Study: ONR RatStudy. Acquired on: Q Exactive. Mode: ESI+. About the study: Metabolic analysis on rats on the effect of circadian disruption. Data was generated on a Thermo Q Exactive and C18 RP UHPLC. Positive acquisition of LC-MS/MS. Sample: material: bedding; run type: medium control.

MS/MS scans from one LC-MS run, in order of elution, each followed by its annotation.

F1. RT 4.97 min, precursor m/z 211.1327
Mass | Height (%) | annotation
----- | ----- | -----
81.0337 | 100 | C5H5O+
193.1224 | 69 | C12H17O2+ loss of H2O
83.0857 | 50 | C6H11+
95.0492 | 42 | C6H7O+
211.1329 | 32 | C12H19O3+ precursor
175.1120 | 31 | C12H15O+ loss of 2 H2O
83.0493 | 30 | C5H7O+
81.0701 | 27 | C6H9+
91.0543 | 23 | C7H7+
119.0857 | 23 | C9H11+ loss of C3H8O3
Annotation: The ion is C12H19O3+. Confidence 1.00.

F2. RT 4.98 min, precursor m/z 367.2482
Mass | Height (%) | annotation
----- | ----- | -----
367.2460 | 100 | C21H35O5+ precursor
275.2003 | 23 | C18H27O2+ loss of C3H8O3
93.0701 | 21 | C7H9+
81.0701 | 21 | C6H9+
107.0854 | 19 | C8H11+
95.0857 | 19 | C7H11+
149.0965 | 18 | C10H13O+
71.0858 | 17 | 
119.0856 | 17 | C9H11+
109.1013 | 16 | C8H13+
Annotation: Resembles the [M+H-H2O]+ spectrum of FA 18:2;O3 (m/z 311.2217); the precursor differs by +C3H4O. Ion formula C21H35O5+. The scaffold is a hypothesis.

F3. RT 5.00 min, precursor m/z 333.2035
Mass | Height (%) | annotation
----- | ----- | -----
333.2036 | 100 | C18H30NaO4+ precursor
149.0599 | 17 | C9H9O2+
269.1896 | 9 | 
241.1953 | 6 | C18H25+ loss of H5NaO4
81.0701 | 4 | C6H9+
95.0856 | 4 | C7H11+
109.1013 | 3 | C8H13+
315.1954 | 3 | 
57.0704 | 3 | C4H9+
287.2003 | 3 | 
Annotation: The ion is C18H30NaO4+. Another ion of the same compound would help confirm this. Confidence 0.98.

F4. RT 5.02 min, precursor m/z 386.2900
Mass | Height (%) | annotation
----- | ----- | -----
81.0701 | 100 | C6H9+
93.0700 | 90 | C7H9+
95.0856 | 89 | C7H11+
107.0856 | 84 | C8H11+
121.1013 | 84 | C9H13+
135.1169 | 74 | C10H15+
259.2056 | 73 | C18H27O+
133.1013 | 70 | C10H13+
119.0856 | 67 | C9H11+
147.1169 | 62 | C11H15+
Annotation: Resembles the [M+NH4]+ spectrum of MG 18:3 (m/z 370.2952); the precursor differs by +O. That gives C21H36O5 ([M+NH4]+). Probably an extra oxygen (hydroxylated or oxidized form); the site is not known. The formula is firmer than the structure.

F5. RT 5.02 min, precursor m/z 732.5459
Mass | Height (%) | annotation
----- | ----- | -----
59.0497 | 100 | C3H7O+
117.0910 | 39 | C6H13O2+
177.0545 | 21 | C10H9O3+
175.1331 | 15 | C9H19O3+
361.1754 | 12 | C16H27NO8+•
57.0340 | 8 | C3H5O+
178.0583 | 7 | 
115.0754 | 6 | C6H11O2+
233.1747 | 5 | C12H25O4+
145.0284 | 5 | C9H5O2+
Annotation: C36H74O13, seen as [M+NH4]+; assigned to PPG (12), CC(O)COC(C)COC(C)COC(C)COC(C)COC(C)COC(C)COC(C)COC(C)COC(C)COC(C)COC(C)CO. Likely class: Organooxygen compounds. Confidence 0.92.
Chance of each structure for C36H74O13 [M+NH4]+: PPG (12), CC(O)COC(C)COC(C)COC(C)COC(C)COC(C)COC(C)COC(C)COC(C)COC(C)COC(C)COC(C)CO, p=0.92; other, p=0.08

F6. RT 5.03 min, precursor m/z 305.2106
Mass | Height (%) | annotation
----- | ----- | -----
305.2105 | 100 | C19H29O3+ precursor
203.1432 | 27 | C14H19O+
173.1327 | 16 | C13H17+
245.1899 | 13 | C17H25O+ loss of C2H4O2
95.0856 | 12 | C7H11+
81.0702 | 11 | C6H9+
93.0700 | 10 | C7H9+
107.0857 | 9 | C8H11+
109.1013 | 9 | C8H13+
189.1275 | 8 | C13H17O+
Annotation: The ion is C19H29O3+. Confidence 1.00.

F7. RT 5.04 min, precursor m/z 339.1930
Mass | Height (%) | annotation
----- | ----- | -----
321.1824 | 100 | C20H26NaO2+ loss of H2O
322.1857 | 25 | 
339.1934 | 21 | C20H28NaO3+ precursor
253.1949 | 5 | C19H25+ loss of CH3NaO3
299.1997 | 5 | 
Annotation: Likely formula C20H28O3 ([M+Na]+, ion C20H28NaO3+). Confidence 0.92.
Chance of each structure for C20H28O3 [M+Na]+: CC(C)(O)c1ccc2c(c1)CCC1C(C)(C(=O)O)CCCC21C, p=0.23; CC(C)c1ccc2c(c1)C(O)CC1C(C)(C(=O)O)CCCC21C, p=0.10; other, p=0.67

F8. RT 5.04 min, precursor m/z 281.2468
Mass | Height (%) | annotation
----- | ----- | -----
81.0701 | 100 | C6H9+
95.0856 | 95 | C7H11+
83.0857 | 95 | C6H11+
69.0703 | 93 | C5H9+
97.1013 | 76 | C7H13+
57.0704 | 65 | C4H9+
71.0859 | 62 | C5H11+
109.1013 | 57 | C8H13+
133.1012 | 43 | C10H13+
67.0546 | 43 | C5H7+
Annotation: The ion is C18H33O2+. Likely class: Fatty Acyls. Confidence 1.00.

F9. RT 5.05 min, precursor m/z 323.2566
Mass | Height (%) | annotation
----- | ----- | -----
277.2523 | 100 | C19H33O+ loss of CH2O2
135.1168 | 81 | C10H15+
69.0702 | 80 | C5H9+
149.1326 | 74 | C11H17+
95.0856 | 63 | C7H11+
81.0701 | 50 | C6H9+
109.1012 | 42 | C8H13+
305.2466 | 38 | C20H33O2+ loss of H2O
99.0805 | 36 | C6H11O+
83.0857 | 34 | C6H11+
Annotation: Likely formula C20H34O3 ([M+H]+, ion C20H35O3+). Likely class: Prenol lipids. Confidence 0.87.
Chance of each structure for C20H34O3 [M+H]+: Imbricatolic Acid, C=C1CCC2C(C)(C(=O)O)CCCC2(C)C1CCC(C)CCO, p=0.13; other, p=0.87

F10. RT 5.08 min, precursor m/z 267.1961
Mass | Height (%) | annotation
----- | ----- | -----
203.1797 | 100 | C15H23+ loss of CH2O2 + H2O
119.0856 | 87 | C9H11+
133.1013 | 76 | C10H13+
165.0912 | 35 | C10H13O2+
69.0703 | 30 | C5H9+
91.0543 | 29 | C7H7+
147.1170 | 26 | C11H15+
81.0701 | 24 | C6H9+
79.0545 | 20 | C6H7+
109.1013 | 19 | C8H13+
Annotation: The ion is C16H27O3+. Confidence 0.99.

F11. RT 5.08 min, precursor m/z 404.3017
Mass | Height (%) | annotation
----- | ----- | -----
67.0547 | 100 | C5H7+
109.1013 | 97 | C8H13+
81.0701 | 88 | C6H9+
93.0700 | 83 | C7H9+
95.0856 | 61 | C7H11+
261.2213 | 60 | C18H29O+
229.1439 | 57 | C12H21O4+
107.0856 | 45 | C8H11+
121.1014 | 36 | C9H13+
149.1328 | 35 | C11H17+
Annotation: Likely formula C21H38O6 ([M+NH4]+, ion C21H42NO6+). Confidence 0.99.

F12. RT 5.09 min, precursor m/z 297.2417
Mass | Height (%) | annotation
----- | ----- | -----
95.0856 | 100 | C7H11+
81.0701 | 99 | C6H9+
279.2317 | 74 | C18H31O2+ loss of H2O
67.0546 | 60 | C5H7+
121.1013 | 57 | C9H13+
57.0704 | 42 | C4H9+
109.1014 | 42 | C8H13+
93.0700 | 42 | C7H9+
135.1168 | 35 | C10H15+
69.0703 | 35 | C5H9+
Annotation: The ion is C18H33O3+. Confidence 1.00.

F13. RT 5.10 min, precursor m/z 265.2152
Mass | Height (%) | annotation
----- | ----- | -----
81.0701 | 100 | C6H9+
95.0856 | 85 | C7H11+
67.0546 | 72 | C5H7+
265.2163 | 61 | C17H29O2+ precursor
109.1013 | 44 | C8H13+
93.0699 | 33 | C7H9+
87.0443 | 26 | C4H7O2+
121.1014 | 26 | C9H13+
107.0855 | 25 | C8H11+
69.0703 | 24 | C5H9+
Annotation: The ion is C17H29O2+. Confidence 1.00.

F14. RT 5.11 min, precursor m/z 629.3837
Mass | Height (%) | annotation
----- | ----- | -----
315.1956 | 100 | C20H27O3+
187.1120 | 53 | C13H15O+
316.1989 | 20 | 
188.1153 | 7 | 
269.1898 | 5 | C19H25O+
Annotation: The ion is C40H53O6+. Likely class: Prenol lipids. Confidence 0.96.

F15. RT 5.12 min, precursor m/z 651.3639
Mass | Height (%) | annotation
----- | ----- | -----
337.1775 | 100 | C20H26NaO3+
338.1808 | 20 | 
337.2348 | 10 | C18H34NaO4+
Annotation: The ion is C40H52NaO6+. Likely class: Prenol lipids. Confidence 0.98.

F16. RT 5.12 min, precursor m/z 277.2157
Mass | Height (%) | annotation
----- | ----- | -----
277.2159 | 100 | C18H29O2+ precursor
93.0700 | 49 | C7H9+
121.1013 | 39 | C9H13+
81.0701 | 36 | C6H9+
67.0546 | 31 | C5H7+
107.0856 | 31 | C8H11+
135.1169 | 29 | C10H15+
133.1013 | 28 | C10H13+
147.1169 | 27 | C11H15+
95.0856 | 26 | C7H11+
Annotation: The ion is C18H29O2+. Likely class: Fatty Acyls. Confidence 1.00.

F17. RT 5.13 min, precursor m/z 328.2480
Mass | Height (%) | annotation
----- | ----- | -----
125.0962 | 100 | C8H13O+
293.2107 | 64 | C18H29O3+ loss of H2O + NH3
133.1012 | 52 | C10H13+
151.1119 | 42 | C10H15O+
109.1012 | 42 | C8H13+
275.2002 | 41 | C18H27O2+ loss of 2 H2O + NH3
81.0701 | 37 | C6H9+
55.0184 | 33 | C3H3O+
67.0546 | 31 | C5H7+
95.0856 | 29 | C7H11+
Annotation: Likely formula C18H30O4 ([M+NH4]+, ion C18H34NO4+). Confidence 0.99.

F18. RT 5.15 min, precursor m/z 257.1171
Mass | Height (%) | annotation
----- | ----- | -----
91.0544 | 100 | C7H7+
105.0337 | 92 | C7H5O+
135.1170 | 39 | 
257.1178 | 38 | C16H17O3+ precursor
93.0700 | 28 | C7H9+
107.0858 | 23 | C8H11+
151.0759 | 22 | C9H11O2+
58.0656 | 22 | 
217.1588 | 21 | 
71.0859 | 14 | C5H11+
Annotation: Likely formula C16H16O3 ([M+H]+, ion C16H17O3+). Confidence 0.95.

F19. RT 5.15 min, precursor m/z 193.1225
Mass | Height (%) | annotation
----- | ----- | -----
193.1224 | 100 | C12H17O2+ precursor
147.1169 | 63 | C11H15+ loss of CH2O2
133.1013 | 46 | C10H13+ loss of C2H4O2
93.0700 | 22 | C7H9+
135.1168 | 22 | C10H15+ loss of C2H2O2
175.1122 | 20 | C12H15O+ loss of H2O
105.0700 | 18 | C8H9+ loss of C4H8O2
119.0856 | 16 | C9H11+ loss of C3H6O2
91.0543 | 16 | C7H7+
135.0446 | 14 | C8H7O2+ loss of C4H10
Annotation: The ion is C12H17O2+. Confidence 1.00.

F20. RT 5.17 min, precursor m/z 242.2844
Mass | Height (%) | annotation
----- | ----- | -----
242.2844 | 100 | C16H36N+ precursor
57.0704 | 27 | C4H9+
71.0859 | 19 | C5H11+
85.1013 | 12 | C6H13+
81.0702 | 9 | 
95.0856 | 7 | 
67.0547 | 5 | 
109.1012 | 5 | 
105.0337 | 4 | 
91.0543 | 4 | 
Annotation: The ion is C16H36N+. Likely class: Organonitrogen compounds. Confidence 1.00.

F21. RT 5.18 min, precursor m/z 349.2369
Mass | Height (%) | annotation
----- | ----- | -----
349.2357 | 100 | C21H33O4+ precursor
271.2056 | 47 | C19H27O+ loss of C2H6O3
125.0963 | 28 | C8H13O+
269.1896 | 19 | C19H25O+ loss of C2H8O3
109.1013 | 19 | C8H13+
253.1956 | 19 | C19H25+ loss of C2H8O4
149.0964 | 18 | C10H13O+
147.1170 | 17 | C11H15+
133.1013 | 16 | C10H13+
309.1820 | 16 | 
Annotation: Likely formula C21H32O4 ([M+H]+, ion C21H33O4+). Likely class: Prenol lipids. Confidence 0.94.

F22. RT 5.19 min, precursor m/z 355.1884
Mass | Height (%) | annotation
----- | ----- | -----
81.0701 | 100 | C6H9+
95.0856 | 82 | C7H11+
355.1886 | 73 | C20H28NaO4+ precursor
109.1013 | 61 | C8H13+
67.0547 | 53 | C5H7+
93.0700 | 46 | C7H9+
303.2229 | 45 | 
121.1012 | 45 | C9H13+
321.2419 | 44 | 
135.1168 | 37 | C10H15+
Annotation: Likely formula C20H28O4 ([M+Na]+, ion C20H28NaO4+). Confidence 0.98.

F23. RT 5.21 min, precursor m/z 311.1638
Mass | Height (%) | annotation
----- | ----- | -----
283.1690 | 100 | C19H23O2+ loss of CO
265.1585 | 83 | C19H21O+ loss of CH2O2
223.1119 | 43 | C16H15O+ loss of C4H8O2
311.1637 | 37 | C20H23O3+ precursor
284.1723 | 22 | 
267.1742 | 20 | C19H23O+ loss of CO2
266.1620 | 19 | 
81.0701 | 13 | C6H9+
222.1040 | 12 | C16H14O+•
225.1276 | 11 | C16H17O+ loss of C4H6O2
Annotation: The ion is C20H23O3+. Confidence 0.97.

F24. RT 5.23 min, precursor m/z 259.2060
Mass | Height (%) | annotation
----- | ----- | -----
259.2056 | 100 | C18H27O+ precursor
159.1172 | 90 | C12H15+
173.1326 | 65 | C13H17+ loss of C5H10O
133.1013 | 59 | C10H13+
147.1169 | 52 | C11H15+
241.1948 | 46 | C18H25+ loss of H2O
105.0700 | 40 | C8H9+
117.0699 | 40 | C9H9+
145.1012 | 36 | C11H13+
131.0856 | 35 | C10H11+
Annotation: The ion is C18H27O+. Likely class: Fatty Acyls. Confidence 1.00.

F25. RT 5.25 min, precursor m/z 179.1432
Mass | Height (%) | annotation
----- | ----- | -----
179.1429 | 100 | C12H19O+ precursor
95.0856 | 65 | C7H11+ loss of C5H8O
81.0701 | 65 | C6H9+ loss of C6H10O
67.0546 | 47 | C5H7+
161.1328 | 38 | C12H17+ loss of H2O
119.0856 | 38 | C9H11+ loss of C3H8O
91.0543 | 38 | C7H7+ loss of C5H12O
133.1012 | 36 | C10H13+ loss of C2H6O
79.0545 | 35 | C6H7+
93.0700 | 34 | C7H9+ loss of C5H10O
Annotation: The ion is C12H19O+. Confidence 1.00.

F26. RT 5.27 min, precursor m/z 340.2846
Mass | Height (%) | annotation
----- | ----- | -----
277.2159 | 100 | C18H29O2+ loss of C2H9NO
278.2193 | 22 | 
151.1118 | 21 | C10H15O+
81.0701 | 18 | C6H9+
321.2422 | 18 | 
93.0700 | 15 | C7H9+
95.0856 | 14 | C7H11+
67.0546 | 13 | C5H7+
107.0856 | 12 | C8H11+
179.1433 | 12 | C12H19O+
Annotation: The ion is C20H38NO3+. Confidence 0.99.

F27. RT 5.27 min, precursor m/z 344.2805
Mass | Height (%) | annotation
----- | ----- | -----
163.0755 | 100 | C10H11O2+
105.0336 | 66 | C7H5O+
81.0701 | 16 | C6H9+
183.1381 | 15 | C11H19O2+
169.1224 | 12 | C10H17O2+
67.0546 | 11 | C5H7+
164.0791 | 11 | 
109.1013 | 11 | C8H13+
95.0856 | 11 | C7H11+
71.0495 | 9 | C4H7O+
Annotation: Likely formula C19H34O4 ([M+NH4]+, ion C19H38NO4+). Confidence 0.92.

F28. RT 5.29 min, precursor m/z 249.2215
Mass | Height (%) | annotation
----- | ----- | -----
249.2213 | 100 | C17H29O+ precursor
81.0701 | 60 | C6H9+
124.0869 | 48 | 
151.1119 | 44 | C10H15O+ loss of C7H14
95.0857 | 42 | C7H11+
95.0492 | 41 | C6H7O+
67.0546 | 38 | C5H7+
69.0702 | 32 | C5H9+
93.0700 | 29 | C7H9+
161.0962 | 29 | 
Annotation: The ion is C17H29O+. Confidence 1.00.

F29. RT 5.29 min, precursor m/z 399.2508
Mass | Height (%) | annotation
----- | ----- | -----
199.0731 | 100 | C6H16O5P+
57.0704 | 69 | C4H9+ (*CCCC)
101.0962 | 40 | C6H13O+ (*CCOCCCC)
299.1615 | 37 | C12H28O6P+ (*OP(=O)(OCCOCCCC)OCCOCCCC)
83.0858 | 28 | C6H11+
55.0548 | 27 | C4H7+
143.0105 | 15 | C2H8O5P+
98.9843 | 14 | H4O4P+
399.2478 | 8 | C18H40O7P+ precursor
200.0761 | 7 | 
Annotation: C18H39O7P, seen as [M+H]+; assigned to Tri(butoxyethyl)phosphate, CCCCOCCOP(=O)(OCCOCCCC)OCCOCCCC. Likely class: Organic phosphoric acids and derivatives. Confidence 0.96.
Chance of each structure for C18H39O7P [M+H]+: Tri(butoxyethyl)phosphate, CCCCOCCOP(=O)(OCCOCCCC)OCCOCCCC, p=0.96; other, p=0.04

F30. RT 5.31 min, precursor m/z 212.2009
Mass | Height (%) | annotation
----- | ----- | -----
184.2061 | 100 | C12H26N+ loss of CO
212.2011 | 60 | C13H26NO+ precursor
185.2095 | 17 | 
100.1122 | 6 | C6H14N+
Annotation: The ion is C13H26NO+. Confidence 0.92.

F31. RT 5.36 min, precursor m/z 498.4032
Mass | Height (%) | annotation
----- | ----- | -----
89.0599 | 100 | C4H9O2+
133.0860 | 56 | C6H13O3+
57.0704 | 24 | C4H9+
71.0859 | 23 | C5H11+
85.1015 | 17 | C6H13+
177.1123 | 16 | C8H17O4+
81.0701 | 16 | C6H9+
95.0856 | 16 | C7H11+
187.1118 | 12 | C13H15O+
327.2013 | 11 | C14H31O8+
Annotation: Likely formula C25H52O8 ([M+NH4]+, ion C25H56NO8+). Likely class: Organooxygen compounds. Confidence 0.91.
Chance of each structure for C25H52O8 [M+NH4]+: CCCCCCCCCCCOCCOCCOCCOCCOCCOCCOCCO, p=0.10; CCCCCCCCCC(C)OCCOCCOCCOCCOCCOCCOCCO (in silico), p=0.03; other, p=0.87

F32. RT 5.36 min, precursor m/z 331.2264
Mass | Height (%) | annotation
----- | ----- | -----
331.2259 | 100 | C21H31O3+ precursor
81.0701 | 94 | C6H9+
137.1326 | 55 | C10H17+
271.2054 | 45 | C19H27O+ loss of C2H4O2
253.1950 | 41 | C19H25+ loss of C2H6O3
161.1326 | 32 | C12H17+
177.0547 | 29 | C10H9O3+
189.1274 | 27 | C13H17O+
95.0856 | 24 | C7H11+
91.0543 | 22 | C7H7+
Annotation: The ion is C21H31O3+. Likely class: Prenol lipids. Confidence 1.00.

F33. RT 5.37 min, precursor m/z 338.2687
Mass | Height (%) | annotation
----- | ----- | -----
338.2689 | 100 | C20H36NO3+ precursor
95.0856 | 36 | C7H11+
81.0701 | 35 | C6H9+
296.2582 | 34 | C18H34NO2+ loss of C2H2O
166.1590 | 27 | C11H20N+
67.0546 | 25 | C5H7+
60.0449 | 18 | C2H6NO+
109.1013 | 16 | C8H13+
100.1121 | 15 | C6H14N+
238.1801 | 12 | C14H24NO2+
Annotation: The ion is C20H36NO3+. Confidence 1.00.

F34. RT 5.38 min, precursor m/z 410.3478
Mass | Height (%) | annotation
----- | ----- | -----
89.0598 | 100 | 
133.0860 | 56 | 
341.2063 | 47 | 
239.1489 | 39 | C10H23O6+
71.0859 | 31 | C5H11+
57.0704 | 29 | C4H9+
221.1900 | 20 | C15H25O+
85.1013 | 17 | C6H13+
393.3231 | 14 | C21H45O6+ loss of NH3
81.0701 | 13 | C6H9+
Annotation: Likely formula C21H44O6 ([M+NH4]+, ion C21H48NO6+). Likely class: Organooxygen compounds. Confidence 0.90.
Chance of each structure for C21H44O6 [M+NH4]+: 2-[2-[2-[2-(2-undecoxyethoxy)ethoxy]ethoxy]ethoxy]ethanol, CCCCCCCCCCCOCCOCCOCCOCCOCCO, p=0.21; CCCCCCCCCC(C)OCCOCCOCCOCCOCCO, p=0.13; other, p=0.66

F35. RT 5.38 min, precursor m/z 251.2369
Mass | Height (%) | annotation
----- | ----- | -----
251.2368 | 100 | C17H31O+ precursor
95.0856 | 67 | C7H11+
169.1587 | 65 | C11H21O+ loss of C6H10
81.0701 | 49 | C6H9+
69.0703 | 43 | C5H9+
153.1275 | 32 | C10H17O+ loss of C7H14
109.1012 | 32 | C8H13+
83.0858 | 28 | C6H11+
67.0547 | 23 | C5H7+
57.0705 | 21 | C4H9+
Annotation: Likely formula C17H30O ([M+H]+, ion C17H31O+). Likely class: Organooxygen compounds. Confidence 0.85.
Chance of each structure for C17H30O [M+H]+: CCCCCCCCC(=O)C=CC1CCCCC1 (in silico), p=0.11; other, p=0.89

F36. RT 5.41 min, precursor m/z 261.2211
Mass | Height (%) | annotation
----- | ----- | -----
261.2211 | 100 | C18H29O+ precursor
243.2105 | 49 | C18H27+ loss of H2O
81.0700 | 29 | C6H9+
121.1014 | 26 | C9H13+
95.0856 | 24 | C7H11+
135.1171 | 24 | C10H15+
93.0700 | 20 | C7H9+
107.0855 | 18 | C8H11+
173.1323 | 16 | C13H17+ loss of C5H12O
67.0546 | 15 | C5H7+
Annotation: The ion is C18H29O+. Likely class: Fatty Acyls. Confidence 1.00.

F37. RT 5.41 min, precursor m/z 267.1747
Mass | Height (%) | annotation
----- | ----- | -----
267.1743 | 100 | C19H23O+ precursor
225.1276 | 90 | C16H17O+ loss of C3H6
95.0856 | 73 | C7H11+
226.1310 | 17 | 
81.0700 | 12 | C6H9+
224.1195 | 12 | C16H16O+•
197.1325 | 11 | C15H17+ loss of C4H6O
109.1013 | 11 | C8H13+
69.0703 | 10 | C5H9+
155.0856 | 9 | C12H11+
Annotation: The ion is C19H23O+. Confidence 1.00.

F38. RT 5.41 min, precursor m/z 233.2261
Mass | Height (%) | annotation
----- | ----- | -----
121.1011 | 100 | C9H13+
233.2263 | 94 | C17H29+ precursor
150.0661 | 83 | 
135.1169 | 79 | C10H15+ loss of C7H14
81.0700 | 47 | C6H9+
95.0855 | 45 | C7H11+
67.0547 | 39 | C5H7+
83.0605 | 37 | 
107.0854 | 32 | C8H11+
93.0700 | 30 | C7H9+
Annotation: The ion is C17H29+. Confidence 1.00.
Chance of each structure for C17H30O [M+H-H2O]+: heptadeca-7,9,12-trien-6-ol, CCCCC=CCC=CC=CC(O)CCCCC, p=0.10; C=CCCCCCC(O)C=CC=CCCCCC (in silico), p=0.04; other, p=0.86
